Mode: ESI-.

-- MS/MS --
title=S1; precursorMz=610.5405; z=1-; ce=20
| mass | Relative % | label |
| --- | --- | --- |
| 59.014 | 34.7 | C2H3O2- |
| 61.989 | 4.8 |  |
| 129.938 | 2.5 |  |
| 236.828 | 2.6 |  |
| 251.238 | 3.4 |  |
| 294.280 | 8.1 | C19H36NO- |
| 324.937 | 2.9 |  |
| 340.318 | 2.4 |  |
| 354.835 | 3.2 |  |
| 496.853 | 3.2 |  |
| 525.351 | 3.0 |  |
| 550.521 | 100.0 | C35H68NO3- |
| 550.791 | 5.3 |  |
| 551.522 | 18.4 |  |
Call: The ion is C37H72NO5-. Likely class: Sphingolipids. (p = 1.00). Eluted at 614 s.

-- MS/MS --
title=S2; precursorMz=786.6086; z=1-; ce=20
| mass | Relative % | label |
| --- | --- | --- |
| 71.015 | 2.9 |  |
| 89.024 | 4.5 | C3H5O3- |
| 101.024 | 1.1 |  |
| 104.089 | 1.0 |  |
| 113.023 | 3.8 |  |
| 119.032 | 1.1 |  |
| 143.035 | 1.3 |  |
| 161.043 | 1.8 |  |
| 179.055 | 3.6 |  |
| 564.538 | 2.4 |  |
| 726.589 | 100.0 | C42H80NO8- |
| 727.424 | 1.4 |  |
| 727.591 | 12.4 |  |
Call: Lipid HexCer 36:1;O2 (C42H81NO8, [M+CH3COO]-); chains and positions are not fixed. (p = 0.94). Eluted at 563 s.

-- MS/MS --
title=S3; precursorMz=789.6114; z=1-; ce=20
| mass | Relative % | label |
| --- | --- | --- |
| 61.989 | 40.8 |  |
| 168.043 | 2.6 |  |
| 215.103 | 2.4 |  |
| 283.263 | 5.1 | C18H35O2- |
| 395.902 | 2.7 |  |
| 419.257 | 5.1 |  |
| 420.258 | 4.5 |  |
| 539.769 | 3.3 |  |
| 587.316 | 2.2 |  |
| 702.515 | 39.8 |  |
| 715.575 | 100.0 | C40H80N2O6P- |
| 716.578 | 10.4 |  |
| 729.600 | 3.6 |  |
| 731.535 | 2.5 |  |
Call: The ion is C43H86N2O8P-. Likely class: Sphingolipids. (p = 0.93). Eluted at 554 s.

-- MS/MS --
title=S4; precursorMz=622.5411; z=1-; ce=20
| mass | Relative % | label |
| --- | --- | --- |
| 59.014 | 14.6 | C2H3O2- |
| 235.204 | 1.2 |  |
| 282.276 | 1.0 |  |
| 283.263 | 1.1 |  |
| 308.293 | 3.7 |  |
| 562.520 | 100.0 | C36H68NO3- |
| 563.523 | 11.3 |  |
Call: C38H72NO5-; most likely C36H69NO3 as [M+CH3COO]-. No structure assigned. (p = 0.99). Eluted at 565 s.

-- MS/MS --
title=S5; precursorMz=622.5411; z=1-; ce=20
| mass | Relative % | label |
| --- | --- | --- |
| 59.014 | 10.5 | C2H3O2- |
| 61.989 | 2.4 |  |
| 85.007 | 3.3 |  |
| 156.176 | 2.3 |  |
| 261.217 | 4.6 |  |
| 265.253 | 2.2 |  |
| 267.158 | 2.5 |  |
| 308.294 | 3.6 |  |
| 433.015 | 3.1 |  |
| 514.507 | 5.5 |  |
| 530.468 | 5.3 |  |
| 562.520 | 100.0 | C36H68NO3- |
| 563.520 | 6.8 |  |
| 569.239 | 2.9 |  |
Call: C38H72NO5-; most likely C36H69NO3 as [M+CH3COO]-. No structure assigned. (p = 0.95). Eluted at 591 s.

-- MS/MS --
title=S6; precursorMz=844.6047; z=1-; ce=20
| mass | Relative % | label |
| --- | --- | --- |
| 59.013 | 8.5 | C2H3O2- |
| 72.979 | 5.8 |  |
| 117.086 | 8.1 |  |
| 130.942 | 4.8 |  |
| 169.019 | 5.0 |  |
| 208.133 | 5.8 |  |
| 281.246 | 20.2 |  |
| 504.021 | 6.1 |  |
| 596.331 | 7.2 |  |
| 723.849 | 5.8 |  |
| 770.571 | 100.0 | C43H81NO8P- |
| 771.572 | 11.3 |  |
| 785.524 | 5.1 |  |
| 844.605 | 21.1 | C46H87NO10P- (precursor) |
Call: Fragments are those of a phosphatidylcholine. Mass fits PC 18:1_18:1, C44H84NO8P, as [M+CH3COO]-. Eluted at 593 s.

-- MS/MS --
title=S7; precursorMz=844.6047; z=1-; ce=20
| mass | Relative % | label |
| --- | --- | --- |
| 59.013 | 1.9 |  |
| 85.006 | 7.3 | H6O3P- |
| 281.247 | 20.8 | C18H33O2- |
| 418.244 | 1.8 |  |
| 506.315 | 3.0 |  |
| 672.222 | 1.7 |  |
| 770.500 | 1.5 |  |
| 770.569 | 100.0 | C43H81NO8P- |
| 770.779 | 1.6 |  |
| 771.570 | 14.7 |  |
| 771.677 | 1.9 |  |
| 780.953 | 1.8 |  |
| 824.315 | 2.1 |  |
| 844.606 | 16.7 | C46H87NO10P- (precursor) |
Call: PC 18:1_18:1, C44H84NO8P, [M+CH3COO]-; phosphatidylcholine by its class-specific fragments. Eluted at 581 s.

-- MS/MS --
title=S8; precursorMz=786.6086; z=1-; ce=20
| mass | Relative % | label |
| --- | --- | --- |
| 71.013 | 1.7 |  |
| 73.029 | 1.6 |  |
| 75.935 | 1.3 |  |
| 89.025 | 3.3 |  |
| 101.024 | 2.2 |  |
| 119.034 | 1.4 |  |
| 179.056 | 1.9 |  |
| 281.249 | 1.7 |  |
| 293.685 | 1.4 |  |
| 564.534 | 2.3 |  |
| 726.506 | 1.3 |  |
| 726.589 | 100.0 | C42H80NO8- |
| 727.592 | 9.9 |  |
| 769.546 | 1.9 |  |
Call: Lipid HexCer 36:1;O2 (C42H81NO8, [M+CH3COO]-); chains and positions are not fixed. (p = 0.93). Eluted at 554 s.

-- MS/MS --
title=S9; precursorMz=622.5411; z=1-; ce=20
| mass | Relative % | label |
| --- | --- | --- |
| 59.014 | 14.6 | C2H3O2- |
| 261.222 | 1.0 |  |
| 282.278 | 1.2 |  |
| 308.294 | 3.8 |  |
| 309.300 | 1.1 |  |
| 562.521 | 100.0 | C36H68NO3- |
| 563.523 | 11.4 |  |
Call: C38H72NO5-; most likely C36H69NO3 as [M+CH3COO]-. No structure assigned. (p = 0.99). Eluted at 562 s.

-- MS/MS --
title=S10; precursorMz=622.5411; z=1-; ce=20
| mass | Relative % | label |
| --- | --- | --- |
| 59.014 | 14.8 | C2H3O2- |
| 308.298 | 2.5 |  |
| 562.521 | 100.0 | C36H68NO3- |
| 563.523 | 8.2 |  |
Call: C38H72NO5-; most likely C36H69NO3 as [M+CH3COO]-. No structure assigned. (p = 0.99). Eluted at 559 s.

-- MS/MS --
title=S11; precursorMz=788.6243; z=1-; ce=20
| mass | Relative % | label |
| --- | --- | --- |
| 89.025 | 18.7 | C3H5O3- |
| 101.024 | 9.3 | C4H5O3- |
| 179.056 | 14.0 | C6H11O6- |
| 197.957 | 9.6 |  |
| 283.263 | 8.6 | C18H35O2- |
| 294.946 | 7.6 |  |
| 391.222 | 8.6 |  |
| 437.264 | 9.6 |  |
| 491.322 | 7.8 | C25H47O9- |
| 616.368 | 7.7 |  |
| 701.511 | 16.7 |  |
| 728.605 | 100.0 | C42H82NO8- |
| 729.610 | 28.9 |  |
| 749.464 | 8.6 |  |
Call: The ion is C44H86NO10-. Likely class: Sphingolipids. (p = 0.94). Eluted at 622 s.

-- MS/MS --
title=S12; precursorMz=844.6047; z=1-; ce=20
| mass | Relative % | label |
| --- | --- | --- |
| 59.014 | 20.4 | C2H3O2- |
| 85.006 | 12.3 | H6O3P- |
| 163.102 | 9.4 |  |
| 213.997 | 9.8 |  |
| 283.263 | 12.4 | C18H35O2- |
| 307.263 | 16.1 | C20H35O2- |
| 336.158 | 19.4 |  |
| 426.925 | 11.7 |  |
| 432.935 | 20.0 |  |
| 645.086 | 8.7 |  |
| 770.508 | 8.0 |  |
| 770.570 | 100.0 | C43H81NO8P- |
| 771.574 | 27.2 |  |
| 844.602 | 45.6 | C46H87NO10P- (precursor) |
Call: The ion is C46H87NO10P-. Likely class: Glycerophospholipids. (p = 0.96). Eluted at 599 s.

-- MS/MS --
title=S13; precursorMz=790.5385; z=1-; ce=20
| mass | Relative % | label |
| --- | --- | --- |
| 140.011 | 2.2 | C2H7NO4P- |
| 255.227 | 1.3 |  |
| 283.242 | 7.7 | C21H31- |
| 283.263 | 19.0 | C18H35O2- |
| 284.241 | 1.4 |  |
| 327.233 | 32.1 | C22H31O2- |
| 417.144 | 1.8 | C22H26O6P- |
| 417.250 | 1.2 |  |
| 424.207 | 1.8 |  |
| 462.295 | 1.4 |  |
| 480.307 | 4.7 | C23H47NO7P- |
| 716.546 | 1.9 |  |
| 752.758 | 1.2 |  |
| 790.539 | 100.0 | C45H77NO8P- (precursor) |
Call: [M-H]- of PE 18:0_22:6, C45H78NO8P (rule-based lipid annotation). Eluted at 584 s.

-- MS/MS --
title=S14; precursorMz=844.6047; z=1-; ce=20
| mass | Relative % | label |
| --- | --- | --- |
| 59.016 | 2.5 |  |
| 85.009 | 2.1 |  |
| 109.008 | 3.3 |  |
| 141.857 | 2.4 |  |
| 224.074 | 1.7 |  |
| 281.249 | 21.1 | C18H33O2- |
| 384.453 | 2.4 |  |
| 506.315 | 2.4 |  |
| 624.008 | 1.8 |  |
| 680.229 | 1.7 |  |
| 770.570 | 100.0 | C43H81NO8P- |
| 771.571 | 13.9 |  |
| 794.568 | 1.6 |  |
| 844.607 | 17.5 | C46H87NO10P- (precursor) |
Call: Lipid: PC 18:1_18:1 (C44H84NO8P, [M+CH3COO]-). Eluted at 585 s.

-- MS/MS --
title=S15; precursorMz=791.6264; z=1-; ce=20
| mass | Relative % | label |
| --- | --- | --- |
| 168.042 | 3.2 |  |
| 378.063 | 2.8 |  |
| 452.884 | 1.8 |  |
| 582.782 | 2.2 |  |
| 653.275 | 1.9 |  |
| 666.048 | 2.8 |  |
| 709.244 | 2.0 |  |
| 717.591 | 100.0 | C40H82N2O6P- |
| 718.539 | 4.1 | C39H77NO8P- |
| 718.591 | 14.3 |  |
| 733.500 | 2.2 |  |
| 760.022 | 2.9 |  |
| 783.508 | 2.5 |  |
| 791.626 | 8.1 | C43H88N2O8P- (precursor) |
Call: Lipid SM 36:0;O2 (C41H85N2O6P, [M+CH3COO]-); chains and positions are not fixed. (p = 0.92). Eluted at 600 s.

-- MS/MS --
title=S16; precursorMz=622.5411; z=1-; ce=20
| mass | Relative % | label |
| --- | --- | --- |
| 59.013 | 14.6 | C2H3O2- |
| 108.001 | 1.5 |  |
| 235.205 | 2.0 |  |
| 283.263 | 1.4 |  |
| 308.294 | 2.9 |  |
| 324.293 | 1.1 |  |
| 530.494 | 1.7 |  |
| 562.520 | 100.0 | C36H68NO3- |
| 563.523 | 9.5 |  |
Call: C38H72NO5-; most likely C36H69NO3 as [M+CH3COO]-. No structure assigned. (p = 0.99). Eluted at 576 s.

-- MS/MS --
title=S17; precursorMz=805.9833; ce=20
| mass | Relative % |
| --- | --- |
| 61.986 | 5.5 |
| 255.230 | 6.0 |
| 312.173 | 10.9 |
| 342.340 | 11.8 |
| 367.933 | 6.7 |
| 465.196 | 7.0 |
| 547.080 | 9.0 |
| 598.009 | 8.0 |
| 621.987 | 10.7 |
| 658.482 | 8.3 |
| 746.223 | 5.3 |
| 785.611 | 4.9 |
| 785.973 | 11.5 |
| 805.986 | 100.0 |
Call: No confident match or formula. Eluted at 636 s.

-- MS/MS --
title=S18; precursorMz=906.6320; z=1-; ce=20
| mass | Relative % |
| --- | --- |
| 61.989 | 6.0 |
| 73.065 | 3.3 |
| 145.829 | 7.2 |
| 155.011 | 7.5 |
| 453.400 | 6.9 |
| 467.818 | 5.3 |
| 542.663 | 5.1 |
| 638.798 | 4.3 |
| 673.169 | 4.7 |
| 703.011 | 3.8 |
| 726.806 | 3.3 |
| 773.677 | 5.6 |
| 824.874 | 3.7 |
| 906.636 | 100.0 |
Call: Not annotated. Eluted at 645 s.

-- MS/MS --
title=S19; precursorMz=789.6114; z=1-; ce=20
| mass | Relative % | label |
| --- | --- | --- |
| 59.016 | 1.2 |  |
| 78.959 | 3.3 |  |
| 122.982 | 1.3 |  |
| 338.838 | 1.1 |  |
| 715.575 | 100.0 | C40H80N2O6P- |
| 715.969 | 1.2 |  |
| 716.579 | 11.5 |  |
| 730.540 | 1.3 |  |
| 789.614 | 9.2 | C43H86N2O8P- (precursor) |
Call: C43H86N2O8P-; most likely C41H83N2O6P as [M+CH3COO]-. No structure assigned. Likely class: Sphingolipids. (p = 0.98). Eluted at 546 s.

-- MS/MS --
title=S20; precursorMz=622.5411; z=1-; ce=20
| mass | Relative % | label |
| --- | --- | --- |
| 59.014 | 22.4 | C2H3O2- |
| 80.920 | 1.1 |  |
| 168.973 | 1.1 |  |
| 233.990 | 1.3 |  |
| 242.037 | 1.4 |  |
| 265.247 | 1.1 |  |
| 282.276 | 1.2 |  |
| 283.261 | 1.5 |  |
| 308.295 | 4.6 | C20H38NO- |
| 386.144 | 1.3 |  |
| 531.499 | 1.4 |  |
| 562.520 | 100.0 | C36H68NO3- |
| 563.523 | 14.3 |  |
| 563.675 | 1.1 |  |
Call: The ion is C38H72NO5-. (p = 0.99). Eluted at 587 s.

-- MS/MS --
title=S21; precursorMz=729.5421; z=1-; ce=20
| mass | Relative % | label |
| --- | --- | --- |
| 59.013 | 17.7 | C2H3O2- |
| 107.033 | 8.6 |  |
| 119.946 | 10.3 |  |
| 152.994 | 13.5 |  |
| 260.316 | 6.5 |  |
| 281.249 | 56.0 | C18H33O2- |
| 283.264 | 22.9 | C18H35O2- |
| 309.277 | 10.5 |  |
| 547.116 | 6.4 |  |
| 613.755 | 6.4 |  |
| 614.091 | 6.1 |  |
| 641.537 | 7.8 |  |
| 684.987 | 9.7 |  |
| 729.542 | 100.0 | C41H78O8P- (precursor) |
Call: phosphatidic acid; PA 18:0_20:1; C41H79O8P; [M-H]-. Eluted at 628 s.

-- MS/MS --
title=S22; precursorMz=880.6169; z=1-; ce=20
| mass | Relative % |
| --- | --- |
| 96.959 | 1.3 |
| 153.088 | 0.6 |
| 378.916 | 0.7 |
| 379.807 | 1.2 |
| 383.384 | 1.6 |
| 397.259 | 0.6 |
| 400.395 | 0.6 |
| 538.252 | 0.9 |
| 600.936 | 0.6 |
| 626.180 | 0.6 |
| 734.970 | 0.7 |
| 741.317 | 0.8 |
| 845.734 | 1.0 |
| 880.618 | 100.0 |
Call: No confident match or formula. Eluted at 629 s.

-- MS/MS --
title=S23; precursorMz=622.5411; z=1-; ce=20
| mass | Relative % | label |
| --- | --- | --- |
| 59.014 | 18.0 | C2H3O2- |
| 261.222 | 1.4 |  |
| 283.259 | 1.4 |  |
| 308.293 | 5.5 |  |
| 530.492 | 1.4 |  |
| 532.507 | 1.5 |  |
| 562.521 | 100.0 | C36H68NO3- |
| 563.525 | 9.8 |  |
Call: C38H72NO5-; most likely C36H69NO3 as [M+CH3COO]-. No structure assigned. (p = 0.99). Eluted at 569 s.

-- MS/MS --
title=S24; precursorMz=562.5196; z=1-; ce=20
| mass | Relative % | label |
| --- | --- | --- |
| 235.206 | 8.9 | C16H27O- |
| 261.221 | 4.2 | C18H29O- |
| 265.253 | 1.2 | C18H33O- |
| 282.279 | 3.4 | C18H36NO- |
| 283.262 | 3.1 |  |
| 308.294 | 13.7 | C20H38NO- |
| 324.287 | 2.9 |  |
| 449.273 | 1.6 |  |
| 514.505 | 1.8 |  |
| 518.042 | 1.2 |  |
| 530.493 | 2.8 | C35H64NO2- |
| 532.511 | 3.3 | C35H66NO2- |
| 558.694 | 1.1 |  |
| 562.520 | 100.0 | C36H68NO3- (precursor) |
Call: C36H68NO3-; most likely C36H69NO3 as [M-H]-. No structure assigned. (p = 0.97). Eluted at 561 s.

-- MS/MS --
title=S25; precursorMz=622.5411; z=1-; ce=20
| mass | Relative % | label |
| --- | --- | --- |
| 59.014 | 23.3 | C2H3O2- |
| 235.205 | 1.3 |  |
| 261.223 | 1.4 |  |
| 283.263 | 1.6 |  |
| 308.293 | 2.7 |  |
| 530.496 | 1.0 |  |
| 532.513 | 1.2 |  |
| 562.521 | 100.0 | C36H68NO3- |
| 563.524 | 9.2 |  |
Call: The ion is C38H72NO5-. (p = 0.99). Eluted at 580 s.

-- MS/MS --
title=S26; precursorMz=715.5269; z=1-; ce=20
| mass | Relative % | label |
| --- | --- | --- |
| 253.214 | 1.4 |  |
| 281.248 | 55.2 | C18H33O2- |
| 282.247 | 1.2 |  |
| 283.264 | 21.2 | C18H35O2- |
| 283.696 | 1.1 |  |
| 284.270 | 1.1 |  |
| 305.918 | 2.5 |  |
| 351.993 | 1.3 |  |
| 433.265 | 1.6 |  |
| 434.271 | 1.1 |  |
| 451.282 | 5.3 | C22H44O7P- |
| 477.296 | 1.0 |  |
| 518.595 | 1.9 |  |
| 715.529 | 100.0 | C40H76O8P- (precursor) |
Call: C40H76O8P-; most likely C40H77O8P as [M-H]-. No structure assigned. Likely class: Glycerophospholipids. (p = 0.98). Eluted at 606 s.
Possible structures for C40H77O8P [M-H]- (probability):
CCCCCCCCC=CCCCCCCCC(=O)OCC(COP(=O)(O)OC)OC(=O)CCCCCCCCCCCCCCCCC (in silico): 0.10
CCCCCCCCC=CCCCCCCCCCC(=O)OC(COC(=O)CCCCCCCCCCCCCCC)COP(=O)(O)OC: 0.03
something else: 0.87

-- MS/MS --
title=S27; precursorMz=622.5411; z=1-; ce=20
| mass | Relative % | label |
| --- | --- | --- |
| 59.014 | 18.3 | C2H3O2- |
| 235.208 | 1.7 |  |
| 262.223 | 1.3 |  |
| 264.173 | 1.2 |  |
| 308.293 | 3.3 |  |
| 514.503 | 1.2 |  |
| 532.512 | 3.1 |  |
| 562.521 | 100.0 | C36H68NO3- |
| 563.522 | 10.8 |  |
| 622.542 | 1.0 | C38H72NO5- (precursor) |
Call: C38H72NO5-; most likely C36H69NO3 as [M+CH3COO]-. No structure assigned. (p = 0.99). Eluted at 572 s.

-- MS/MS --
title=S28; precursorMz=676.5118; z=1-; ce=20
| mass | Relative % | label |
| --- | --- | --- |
| 68.996 | 14.5 | CF3- |
| 112.985 | 100.0 | C2F3O2- |
| 255.231 | 1.4 |  |
| 438.316 | 1.1 |  |
Call: Lipid Cer 36:2;O2 (C36H69NO3, [M+CF3COO]-); chains and positions are not fixed. Another ion of the same compound would help confirm this. (p = 0.91). Eluted at 562 s.

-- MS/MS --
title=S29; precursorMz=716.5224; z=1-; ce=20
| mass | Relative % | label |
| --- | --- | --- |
| 140.013 | 1.5 |  |
| 179.037 | 2.5 |  |
| 196.036 | 2.3 |  |
| 254.221 | 1.2 |  |
| 255.232 | 23.2 | C16H31O2- |
| 281.248 | 54.4 | C18H33O2- |
| 327.227 | 1.1 |  |
| 357.931 | 2.7 |  |
| 434.268 | 1.0 |  |
| 452.278 | 4.8 | C21H43NO7P- |
| 460.278 | 2.4 |  |
| 553.041 | 1.5 |  |
| 611.846 | 2.3 |  |
| 716.524 | 100.0 | C39H75NO8P- (precursor) |
Call: The ion is C39H75NO8P-. Likely class: Glycerophospholipids. (p = 1.00). Eluted at 586 s.

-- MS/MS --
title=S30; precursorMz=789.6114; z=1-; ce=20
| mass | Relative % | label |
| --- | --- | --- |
| 61.989 | 2.4 |  |
| 152.994 | 1.7 |  |
| 198.907 | 1.0 |  |
| 208.932 | 1.5 |  |
| 372.949 | 2.0 |  |
| 469.365 | 1.2 |  |
| 702.515 | 6.7 |  |
| 703.517 | 1.1 |  |
| 715.575 | 100.0 | C40H80N2O6P- |
| 716.406 | 1.1 |  |
| 716.580 | 15.9 |  |
| 730.522 | 1.0 |  |
| 789.610 | 7.2 | C43H86N2O8P- (precursor) |
Call: Lipid SM 36:1;O2 (C41H83N2O6P, [M+CH3COO]-); chains and positions are not fixed. (p = 0.93). Eluted at 550 s.

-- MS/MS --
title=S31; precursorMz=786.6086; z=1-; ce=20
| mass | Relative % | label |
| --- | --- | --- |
| 59.013 | 2.2 |  |
| 61.988 | 1.0 |  |
| 71.013 | 1.9 |  |
| 73.029 | 1.3 |  |
| 89.024 | 4.4 | C3H5O3- |
| 101.024 | 1.2 |  |
| 113.023 | 1.7 |  |
| 119.034 | 1.1 |  |
| 161.045 | 2.8 |  |
| 564.529 | 2.5 |  |
| 726.589 | 100.0 | C42H80NO8- |
| 727.170 | 1.1 |  |
| 727.591 | 13.2 |  |
Call: Lipid HexCer 36:1;O2 (C42H81NO8, [M+CH3COO]-); chains and positions are not fixed. (p = 0.94). Eluted at 560 s.

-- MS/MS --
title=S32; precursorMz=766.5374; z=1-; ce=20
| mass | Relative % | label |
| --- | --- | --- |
| 183.875 | 1.2 |  |
| 207.225 | 1.4 |  |
| 259.243 | 2.8 | C19H31- |
| 267.204 | 1.6 |  |
| 283.264 | 14.8 | C18H35O2- |
| 284.264 | 1.7 |  |
| 303.232 | 42.5 | C20H31O2- |
| 304.236 | 2.8 |  |
| 311.296 | 1.3 |  |
| 480.307 | 6.2 | C23H47NO7P- |
| 496.875 | 1.8 |  |
| 728.934 | 1.5 |  |
| 761.491 | 1.2 |  |
| 766.539 | 100.0 | C43H77NO8P- (precursor) |
Call: C43H77NO8P-; most likely C43H78NO8P as [M-H]-. No structure assigned. Likely class: Glycerophospholipids. (p = 0.96). Eluted at 608 s.

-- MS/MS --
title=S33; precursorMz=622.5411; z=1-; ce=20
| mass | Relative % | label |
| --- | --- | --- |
| 59.014 | 25.7 | C2H3O2- |
| 235.204 | 1.0 |  |
| 265.253 | 1.3 |  |
| 283.264 | 1.3 |  |
| 430.768 | 1.3 |  |
| 514.502 | 1.1 |  |
| 562.520 | 100.0 | C36H68NO3- |
| 563.196 | 1.3 |  |
| 563.523 | 11.3 |  |
Call: The ion is C38H72NO5-. (p = 0.99). Eluted at 583 s.

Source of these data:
Study organism: Mesocricetus auratus
Instrument: Agilent 6545 QTOF
Preparation in this study: Right brain hemisphere snap-frozen, lipids extracted at CEMBIO; reversed-phase UHPLC (Poroshell 120 EC-C18) with Agilent 6545 QTOF-MS, positive and negative ESI, iterative MS/MS.
Sample: material: Brain; chromatography: Reversed phase; Agilent InfinityLab Poroshell 120 EC-C18 (100 x 3mm,2.7um)
Project: Advanced Lipidomics Using UHPLC-ESI-QTOF-MS/MS Reveals Novel Lipids in Hibernating Syrian Hamsters
